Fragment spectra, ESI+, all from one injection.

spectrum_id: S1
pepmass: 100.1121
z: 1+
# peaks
41.0388 ... 135 [C3H5+ loss of C3H9N]
44.0132 ... 58
44.0504 ... 767 [C2H6N+ loss of C4H8]
45.0345 ... 47
53.0390 ... 85 [C4H5+ loss of C2H9N]
55.0549 ... 999 [C4H7+ loss of C2H7N]
55.9350 ... 326
58.0292 ... 140
58.0650 ... 40 [C3H8N+ loss of C3H6]
71.9296 ... 371
71.9516 ... 97
72.0802 ... 210 [C4H10N+ loss of C2H4]
72.9375 ... 962
81.9381 ... 44
100.1116 ... 120 [C6H14N+ (precursor)]
//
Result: Likely formula C6H13N ([M+H]+, ion C6H14N+). (p = 0.97).
Candidates for C6H13N [M+H]+, with the chance of each: CC1CCCCN1: 0.23 | 4-Methylpiperidine, CC1CCNCC1: 0.06 | Hexamethyleneimine, C1CCCNCC1: 0.05 | Cyclohexylamine, NC1CCCCC1: 0.05 | not listed: 0.61

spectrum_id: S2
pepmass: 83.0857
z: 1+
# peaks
41.0391 ... 176 [C3H5+ loss of C3H6]
42.0338 ... 96
43.0554 ... 128 [C3H7+ loss of C3H4]
53.9386 ... 148
54.9481 ... 178
55.0319 ... 109
55.0548 ... 999 [C4H7+ loss of C2H4]
56.0498 ... 296
67.0542 ... 50 [C5H7+ loss of CH4]
68.9510 ... 52
//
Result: The ion is C6H11+. (p = 0.94).

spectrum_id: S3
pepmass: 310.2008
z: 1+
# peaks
43.0549 ... 40 [C3H7+]
60.0817 ... 169 [C3H10N+]
70.0653 ... 76 [C4H8N+]
85.0288 ... 999 [C4H5O2+]
111.0429 ... 46 [C6H7O2+]
121.1005 ... 98 [C9H13+]
149.0957 ... 127 [C10H13O+]
167.1057 ... 346 [C10H15O2+]
251.1275 ... 105 [C14H19O4+ loss of C3H9N]
310.1997 ... 186 [C17H28NO4+ (precursor)]
//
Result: Lipid: CAR 10:3 (C17H27NO4, [M+H]+). Double-bond position and branching are not determined.

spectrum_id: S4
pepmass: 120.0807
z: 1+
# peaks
46.0568 ... 68
51.0226 ... 82 [C4H3+ loss of C4H7N]
52.0185 ... 88 [C3H2N+ loss of C5H8]
55.9344 ... 432
62.9825 ... 95
77.0385 ... 602 [C6H5+ loss of C2H5N]
78.9293 ... 109
91.0532 ... 227 [C7H7+ loss of CH3N]
92.0463 ... 66
92.0573 ... 55
93.0699 ... 169 [C7H9+ loss of HCN]
102.0453 ... 231 [C8H6+•]
103.0542 ... 999 [C8H7+ loss of NH3]
105.0526 ... 54
120.0805 ... 313 [C8H10N+ (precursor)]
//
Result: The ion is C8H10N+. (p = 1.00).

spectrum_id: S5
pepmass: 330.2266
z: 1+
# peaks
43.0185 ... 62 [C2H3O+]
60.0815 ... 237 [C3H10N+]
67.0543 ... 78 [C5H7+]
71.0847 ... 92 [C5H11+]
81.0690 ... 91 [C6H9+]
83.0108 ... 67
83.0510 ... 67
85.0287 ... 999 [C4H5O2+]
100.9896 ... 83
109.1007 ... 254 [C8H13+]
113.0600 ... 62 [C6H9O2+]
127.0743 ... 67 [C7H11O2+]
132.1013 ... 66 [C6H14NO2+]
133.1016 ... 155 [C10H13+]
141.1262 ... 192 [C9H17O+]
142.1285 ... 97
144.1012 ... 109 [C7H14NO2+]
151.1120 ... 115 [C10H15O+]
169.1189 ... 68
184.9710 ... 72
313.1817 ... 79
330.2263 ... 598 [C17H32NO5+ (precursor)]
//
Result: [M+H]+ of CAR 10:1;O, C17H31NO5 (rule-based lipid annotation).

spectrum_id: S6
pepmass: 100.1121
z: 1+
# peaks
41.0387 ... 192 [C3H5+ loss of C3H9N]
43.0423 ... 40
44.0129 ... 53
44.0502 ... 671 [C2H6N+ loss of C4H8]
53.0386 ... 57 [C4H5+ loss of C2H9N]
55.0547 ... 999 [C4H7+ loss of C2H7N]
55.9345 ... 245
57.0576 ... 92
57.9320 ... 42
58.0295 ... 79
58.9529 ... 49
65.0398 ... 60
67.9343 ... 64
69.0335 ... 50
71.9293 ... 732
72.0804 ... 329 [C4H10N+ loss of C2H4]
72.9372 ... 921
83.0853 ... 284 [C6H11+ loss of NH3]
100.1124 ... 221 [C6H14N+ (precursor)]
//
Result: Likely formula C6H13N ([M+H]+, ion C6H14N+). (p = 0.96).
Candidates for C6H13N [M+H]+, with the chance of each: CC1CCCCN1: 0.23 | 4-Methylpiperidine, CC1CCNCC1: 0.06 | Hexamethyleneimine, C1CCCNCC1: 0.05 | Cyclohexylamine, NC1CCCCC1: 0.05 | not listed: 0.61

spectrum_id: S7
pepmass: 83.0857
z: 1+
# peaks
41.0390 ... 290 [C3H5+ loss of C3H6]
42.0343 ... 42
53.0389 ... 94 [C4H5+ loss of C2H6]
53.9399 ... 668
54.9464 ... 265
55.0543 ... 999 [C4H7+ loss of C2H4]
56.0487 ... 132
67.0559 ... 77
68.9521 ... 125
//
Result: The ion is C6H11+. This ion alone may not settle the call. (p = 0.98).

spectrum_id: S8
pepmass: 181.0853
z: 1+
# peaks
43.0176 ... 201 [C2H3O+]
43.0536 ... 116 [C3H7+]
55.0544 ... 137 [C4H7+]
65.0378 ... 140 [C5H5+]
79.0537 ... 300 [C6H7+]
95.0479 ... 259 [C6H7O+ loss of C4H6O2]
106.0412 ... 251 [C7H6O+•]
107.0861 ... 147 [C8H11+ loss of C2H2O3]
111.0555 ... 131
118.0394 ... 123
120.0565 ... 404 [C8H8O+•]
121.0639 ... 408 [C8H9O+ loss of C2H4O2]
121.1005 ... 177
123.0454 ... 114
123.0798 ... 804 [C8H11O+ loss of C2H2O2]
136.0526 ... 482 [C8H8O2+•]
137.0602 ... 445 [C8H9O2+ loss of C2H4O]
138.0654 ... 217
148.0520 ... 999 [C9H8O2+•]
151.0393 ... 144 [C8H7O3+ loss of C2H6]
153.0980 ... 113
181.0867 ... 789 [C10H13O3+ (precursor)]
//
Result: Likely formula C10H12O3 ([M+H]+, ion C10H13O3+). (p = 0.91).

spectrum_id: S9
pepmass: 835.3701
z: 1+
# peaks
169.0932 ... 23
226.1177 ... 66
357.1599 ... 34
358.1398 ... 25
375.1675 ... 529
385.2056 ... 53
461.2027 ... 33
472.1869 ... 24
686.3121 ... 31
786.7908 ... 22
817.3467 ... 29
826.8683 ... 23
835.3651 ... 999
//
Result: Not annotated.

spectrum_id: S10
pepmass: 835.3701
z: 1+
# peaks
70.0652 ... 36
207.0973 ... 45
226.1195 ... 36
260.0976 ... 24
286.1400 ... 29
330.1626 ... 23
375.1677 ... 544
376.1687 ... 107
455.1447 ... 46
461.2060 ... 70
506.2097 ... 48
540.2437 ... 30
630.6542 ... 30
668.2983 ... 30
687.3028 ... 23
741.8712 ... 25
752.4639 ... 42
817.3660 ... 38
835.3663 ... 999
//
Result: No confident match or formula.

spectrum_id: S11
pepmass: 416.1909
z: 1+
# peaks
72.0814 ... 47
113.0218 ... 42 [C5H5O3+]
140.0786 ... 41
141.0171 ... 232 [C6H5O4+]
159.0284 ... 60 [C6H7O5+]
159.1162 ... 999 [C12H15+]
160.1195 ... 71
166.1234 ... 41 [C10H16NO+]
187.1118 ... 47 [C13H15O+]
202.1209 ... 41 [C13H16NO+]
205.1196 ... 60
317.1338 ... 60
363.1419 ... 194 [C19H23O7+ loss of 2 H2O + NH3]
//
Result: Likely formula C19H26O9 ([M+NH4]+, ion C19H30NO9+). (p = 0.92).

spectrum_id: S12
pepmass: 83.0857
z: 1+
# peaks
41.0385 ... 292 [C3H5+ loss of C3H6]
43.0548 ... 501 [C3H7+ loss of C3H4]
53.0387 ... 117 [C4H5+ loss of C2H6]
53.9399 ... 499
54.9475 ... 698
55.0546 ... 999 [C4H7+ loss of C2H4]
65.0390 ... 56
65.9396 ... 140
67.0549 ... 173 [C5H7+ loss of CH4]
68.9525 ... 69
//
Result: The ion is C6H11+. (p = 0.94).

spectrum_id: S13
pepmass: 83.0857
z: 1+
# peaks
41.0391 ... 638 [C3H5+ loss of C3H6]
42.0346 ... 196
43.0556 ... 156
53.9394 ... 465
54.9475 ... 195
55.0548 ... 999 [C4H7+ loss of C2H4]
//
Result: The ion is C6H11+. (p = 0.94).

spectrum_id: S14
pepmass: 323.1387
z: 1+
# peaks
91.0531 ... 49 [C7H7+]
132.0799 ... 999 [C9H10N+]
178.0849 ... 262 [C10H12NO2+]
220.1105 ... 692 [C16H14N+]
220.9903 ... 42
259.1219 ... 44 [C18H15N2+ loss of CH2O2 + H2O]
277.1312 ... 116 [C18H17N2O+ loss of CH2O2]
305.1283 ... 241 [C19H17N2O2+ loss of H2O]
//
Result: Likely formula C19H18N2O3 ([M+H]+, ion C19H19N2O3+). (p = 0.89).
Candidates for C19H18N2O3 [M+H]+, with the chance of each: O=C(CNC(Cc1ccccc1)C(=O)O)c1c[nH]c2ccccc12 (in silico): 0.19 | not listed: 0.81

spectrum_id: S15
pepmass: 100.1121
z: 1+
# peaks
41.0387 ... 169 [C3H5+ loss of C3H9N]
44.0503 ... 999 [C2H6N+ loss of C4H8]
53.0382 ... 47 [C4H5+ loss of C2H9N]
55.0547 ... 820 [C4H7+ loss of C2H7N]
55.9350 ... 149
59.0079 ... 40
71.9298 ... 754
71.9507 ... 83
72.0804 ... 136 [C4H10N+ loss of C2H4]
72.9372 ... 699
73.0142 ... 70
100.1115 ... 171 [C6H14N+ (precursor)]
//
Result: Likely formula C6H13N ([M+H]+, ion C6H14N+). (p = 0.97).
Candidates for C6H13N [M+H]+, with the chance of each: CC1CCCCN1: 0.23 | 4-Methylpiperidine, CC1CCNCC1: 0.06 | Hexamethyleneimine, C1CCCNCC1: 0.05 | Cyclohexylamine, NC1CCCCC1: 0.05 | not listed: 0.61

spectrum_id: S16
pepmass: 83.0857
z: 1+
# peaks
40.0026 ... 66
41.0394 ... 999 [C3H5+ loss of C3H6]
41.0626 ... 42
43.0549 ... 107 [C3H7+ loss of C3H4]
53.9396 ... 499
54.9477 ... 157
55.0550 ... 701 [C4H7+ loss of C2H4]
56.0500 ... 435
67.0519 ... 103
68.9517 ... 96
//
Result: The ion is C6H11+. (p = 0.94).

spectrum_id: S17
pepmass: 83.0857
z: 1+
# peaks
41.0393 ... 745 [C3H5+ loss of C3H6]
42.0340 ... 45
53.9392 ... 143
54.9473 ... 186
55.0547 ... 999 [C4H7+ loss of C2H4]
66.9392 ... 52
//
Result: The ion is C6H11+. (p = 0.94).

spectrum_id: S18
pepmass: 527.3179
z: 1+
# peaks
75.0567 ... 50
86.0967 ... 999 [C5H12N+]
101.0694 ... 153
116.0699 ... 251 [C5H10NO2+]
214.1522 ... 201
223.0012 ... 60
224.1352 ... 151 [C6H18N5O4+]
225.1236 ... 116 [C11H17N2O3+]
229.1504 ... 64
242.1488 ... 455 [C11H20N3O3+]
281.1601 ... 288
282.1477 ... 116 [C18H20NO2+]
299.1699 ... 601 [C13H23N4O4+]
300.1705 ... 75
352.1551 ... 98
366.2504 ... 140
367.2342 ... 243 [C18H31N4O4+]
384.2563 ... 122
394.2444 ... 370 [C19H32N5O4+]
412.2526 ... 571 [C19H34N5O5+]
413.2558 ... 148
509.3037 ... 190 [C24H41N6O6+ loss of H2O]
//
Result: Likely formula C24H42N6O7 ([M+H]+, ion C24H43N6O7+). (p = 0.97).

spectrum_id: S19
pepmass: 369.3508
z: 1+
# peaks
57.0699 ... 306 [C4H9+]
69.0699 ... 210 [C5H9+]
71.0857 ... 180 [C5H11+]
81.0695 ... 445 [C6H9+]
93.0708 ... 194 [C7H9+]
95.0861 ... 287 [C7H11+]
109.1014 ... 467 [C8H13+]
121.1018 ... 191 [C9H13+]
123.1160 ... 227 [C9H15+]
135.1164 ... 323 [C10H15+]
147.1168 ... 908 [C11H15+]
148.1204 ... 390
149.1298 ... 302
161.1324 ... 399 [C12H17+]
165.1612 ... 174
181.0808 ... 186
189.1624 ... 403 [C14H21+]
199.0165 ... 233
227.1268 ... 179
338.2368 ... 181
351.1388 ... 279
369.3511 ... 999 [C27H45+ (precursor)]
//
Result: The ion is C27H45+. (p = 0.97).
Candidates for C27H46O [M+H-H2O]+, with the chance of each: Cholesterol, CC(C)CCCC(C)C1CCC2C3CC=C4CC(O)CCC4(C)C3CCC12C: 0.10 | not listed: 0.90

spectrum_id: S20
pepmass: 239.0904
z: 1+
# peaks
45.0343 ... 115 [C2H5O+]
55.0189 ... 72 [C3H3O+]
55.0542 ... 79 [C4H7+]
67.9890 ... 45
77.0391 ... 64 [C6H5+]
79.0546 ... 90 [C6H7+]
92.0470 ... 74
107.0499 ... 79 [C7H7O+]
119.0476 ... 48
119.0837 ... 172
121.0657 ... 54 [C8H9O+]
123.0806 ... 66 [C8H11O+]
162.9041 ... 69
165.0511 ... 129
166.9404 ... 75
177.0915 ... 210 [C11H13O2+ loss of CH2O3]
179.0688 ... 877 [C10H11O3+ loss of C2H4O2]
193.0853 ... 999 [C11H13O3+ loss of CH2O2]
198.0655 ... 72
203.0397 ... 89
221.0762 ... 45
221.0935 ... 46
//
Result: Likely formula C12H14O5 ([M+H]+, ion C12H15O5+). (p = 0.76).
Candidates for C12H14O5 [M+H]+, with the chance of each: 3-carboxy-4-methyl-5-propylene-2-furanpropanoic acid, CC=Cc1oc(CCC(=O)O)c(C(=O)O)c1C: 0.40 | 3,4-dimethyl-5-carboxyethyl-2-furanacrylic acid, Cc1c(C=CC(=O)O)oc(CCC(=O)O)c1C: 0.05 | not listed: 0.55

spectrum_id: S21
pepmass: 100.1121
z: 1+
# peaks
41.0391 ... 159 [C3H5+ loss of C3H9N]
43.0177 ... 52
44.0137 ... 83
44.0501 ... 914 [C2H6N+ loss of C4H8]
55.0543 ... 999 [C4H7+ loss of C2H7N]
55.9347 ... 339
55.9567 ... 51
56.9405 ... 45
58.0294 ... 495
58.0651 ... 71 [C3H8N+ loss of C3H6]
69.0345 ... 74
71.9298 ... 877
71.9527 ... 85
72.0807 ... 575 [C4H10N+ loss of C2H4]
72.9370 ... 717
100.1131 ... 56 [C6H14N+ (precursor)]
//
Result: Likely formula C6H13N ([M+H]+, ion C6H14N+). (p = 0.97).
Candidates for C6H13N [M+H]+, with the chance of each: CC1CCCCN1: 0.23 | 4-Methylpiperidine, CC1CCNCC1: 0.06 | Hexamethyleneimine, C1CCCNCC1: 0.05 | Cyclohexylamine, NC1CCCCC1: 0.05 | not listed: 0.61

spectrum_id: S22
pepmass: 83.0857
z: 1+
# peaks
41.0392 ... 438 [C3H5+ loss of C3H6]
43.0559 ... 88
53.0393 ... 83 [C4H5+ loss of C2H6]
53.9397 ... 210
54.9472 ... 220
55.0546 ... 999 [C4H7+ loss of C2H4]
55.9369 ... 155
68.0447 ... 100
//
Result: The ion is C6H11+. (p = 0.94).

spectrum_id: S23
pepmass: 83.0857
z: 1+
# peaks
41.0389 ... 593 [C3H5+ loss of C3H6]
41.9878 ... 42
42.0330 ... 68
43.0423 ... 80
43.0542 ... 131 [C3H7+ loss of C3H4]
53.9392 ... 203
54.9475 ... 436
55.0550 ... 999 [C4H7+ loss of C2H4]
56.0492 ... 75
//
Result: The ion is C6H11+. (p = 0.94).

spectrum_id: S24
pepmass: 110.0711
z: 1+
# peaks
41.0389 ... 53 [C3H5+ loss of C2H3N3]
56.0499 ... 999 [C3H6N+ loss of C2H2N2]
66.0197 ... 55
66.0342 ... 164 [C4H4N+ loss of CH4N2]
68.9822 ... 173
81.0445 ... 200 [C4H5N2+ loss of CH3N]
82.0528 ... 269
83.0608 ... 999 [C4H7N2+ loss of HCN]
93.0445 ... 430 [C5H5N2+ loss of NH3]
110.0711 ... 209 [C5H8N3+ (precursor)]
//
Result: The ion is C5H8N3+. (p = 1.00).

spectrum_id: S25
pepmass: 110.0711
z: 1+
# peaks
56.0500 ... 890 [C3H6N+ loss of C2H2N2]
66.0344 ... 243 [C4H4N+ loss of CH4N2]
68.9825 ... 246
81.0446 ... 177 [C4H5N2+ loss of CH3N]
82.0526 ... 246
83.0604 ... 999 [C4H7N2+ loss of HCN]
93.0450 ... 503 [C5H5N2+ loss of NH3]
110.0709 ... 174 [C5H8N3+ (precursor)]
//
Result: The ion is C5H8N3+. (p = 0.97).

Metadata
Organism or sample type: Homo sapiens
MS platform: 6545 Q-TOF LC/MS
Study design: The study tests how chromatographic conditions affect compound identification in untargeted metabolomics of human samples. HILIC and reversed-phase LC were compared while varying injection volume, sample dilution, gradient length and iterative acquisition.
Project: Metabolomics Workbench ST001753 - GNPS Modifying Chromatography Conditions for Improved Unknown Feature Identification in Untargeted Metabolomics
Keywords: GNPS
